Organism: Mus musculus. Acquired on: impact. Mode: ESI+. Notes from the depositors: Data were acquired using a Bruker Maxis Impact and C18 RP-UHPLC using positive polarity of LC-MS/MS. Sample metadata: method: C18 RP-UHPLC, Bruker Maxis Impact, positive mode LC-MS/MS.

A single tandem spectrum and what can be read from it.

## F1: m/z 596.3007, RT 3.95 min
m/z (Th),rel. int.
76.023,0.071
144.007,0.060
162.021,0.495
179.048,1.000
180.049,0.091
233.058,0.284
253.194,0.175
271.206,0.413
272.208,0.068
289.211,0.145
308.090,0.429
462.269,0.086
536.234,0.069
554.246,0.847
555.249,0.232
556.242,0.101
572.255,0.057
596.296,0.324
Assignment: Unassigned.
